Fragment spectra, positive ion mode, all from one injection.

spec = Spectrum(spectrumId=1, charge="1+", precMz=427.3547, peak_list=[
    (57.070,127,"C4H9+"),
    (69.070,230,"C5H9+"),
    (71.086,126,"C5H11+"),
    (81.070,380,"C6H9+"),
    (83.086,149,"C6H11+"),
    (95.086,465,"C7H11+"),
    (97.065,150,"C6H9O+"),
    (97.101,135,"C7H13+"),
    (107.085,156,"C8H11+"),
    (109.101,376,"C8H13+"),
    (121.101,203),
    (123.117,188,"C9H15+"),
    (135.117,194,"C10H15+"),
    (149.133,139,"C11H17+"),
    (173.096,138,"C12H13O+"),
    (205.195,130,"C15H25+"),
    (409.348,248,"C29H45O+ (loss of H2O)"),
    (427.359,999,"C29H47O2+ precursor")
])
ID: The ion is C29H47O2+. Confidence 0.97. It comes off at 358 s.

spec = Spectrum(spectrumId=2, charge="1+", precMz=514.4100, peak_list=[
    (57.070,527,"C4H9+"),
    (69.070,295,"C5H9+"),
    (71.086,510,"C5H11+"),
    (81.070,999,"C6H9+"),
    (83.086,450,"C6H11+"),
    (85.101,317,"C6H13+"),
    (93.070,278,"C7H9+"),
    (95.086,879,"C7H11+"),
    (97.101,363,"C7H13+"),
    (99.044,540,"C5H7O2+"),
    (109.101,573,"C8H13+"),
    (121.101,429),
    (167.107,278,"C10H15O2+"),
    (191.179,380,"C14H23+"),
    (203.180,763,"C15H23+"),
    (209.117,642,"C12H17O3+"),
    (223.133,321,"C13H19O3+"),
    (479.375,407,"C29H51O5+ (loss of H2O + NH3)")
])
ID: Ion C29H56NO6+, likely [M+NH4]+ of C29H52O6; structure open. Confidence 0.96. It comes off at 356 s.

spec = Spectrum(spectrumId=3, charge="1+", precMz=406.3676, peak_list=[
    (69.070,201,"C5H9+"),
    (81.070,399,"C6H9+"),
    (83.086,150,"C6H11+"),
    (95.086,391,"C7H11+"),
    (107.086,325,"C8H11+"),
    (109.101,270,"C8H13+"),
    (121.101,313),
    (123.117,206,"C9H15+"),
    (133.101,192),
    (135.117,279,"C10H15+"),
    (149.132,154,"C11H17+"),
    (163.148,181,"C12H19+"),
    (237.221,338,"C16H29O+"),
    (261.257,159,"C19H33+"),
    (269.226,270),
    (353.321,296,"C26H41+ (loss of 2 H2O + NH3)"),
    (371.331,999,"C26H43O+ (loss of H2O + NH3)"),
    (389.342,234,"C26H45O2+ (loss of NH3)")
])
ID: Ion C26H48NO2+, likely [M+NH4]+ of C26H44O2; structure open. Confidence 0.94. It comes off at 354 s.

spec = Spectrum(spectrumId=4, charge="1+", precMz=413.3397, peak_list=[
    (57.070,217,"C4H9+"),
    (69.070,200,"C5H9+"),
    (71.086,237,"C5H11+"),
    (81.070,733,"C6H9+"),
    (83.086,142,"C6H11+"),
    (85.101,213,"C6H13+"),
    (93.070,188,"C7H9+"),
    (95.086,448,"C7H11+"),
    (97.101,130,"C7H13+"),
    (107.086,229,"C8H11+"),
    (109.101,259,"C8H13+"),
    (121.101,370),
    (135.117,908,"C10H15+"),
    (149.133,235,"C11H17+"),
    (163.148,414,"C12H19+"),
    (177.164,249,"C13H21+"),
    (275.273,999,"C20H35+"),
    (413.341,352,"C28H45O2+ precursor")
])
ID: The ion is C28H45O2+. Confidence 0.96. It comes off at 355 s.

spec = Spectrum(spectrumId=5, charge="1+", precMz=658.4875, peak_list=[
    (57.070,211,"C4H9+"),
    (59.050,184,"C3H7O+"),
    (71.086,186,"C5H11+"),
    (79.054,130,"C6H7+"),
    (81.070,350,"C6H9+"),
    (83.086,151,"C6H11+"),
    (95.086,419,"C7H11+"),
    (97.101,237,"C7H13+"),
    (123.080,999),
    (125.096,230),
    (141.091,322,"C8H13O2+"),
    (151.075,224,"C9H11O2+"),
    (169.086,137,"C9H13O3+"),
    (187.097,324,"C9H15O4+"),
    (243.122,427,"C12H19O5+"),
    (313.273,471,"C19H37O3+"),
    (385.222,345,"C20H33O7+"),
    (481.352,358,"C28H49O6+")
])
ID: Ion C36H68NO9+, likely [M+NH4]+ of C36H64O9; structure open. Confidence 0.97. It comes off at 355 s.

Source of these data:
Organism or sample type: Homo sapiens
Mass spectrometer: Q Exactive
Sample: clinical group: healthy; material: anal region; method: C18 positive ESI, Q Exactive; extract: ethanol-water (9:1)
Data set: Amerindians UrbanizationGradient
MassIVE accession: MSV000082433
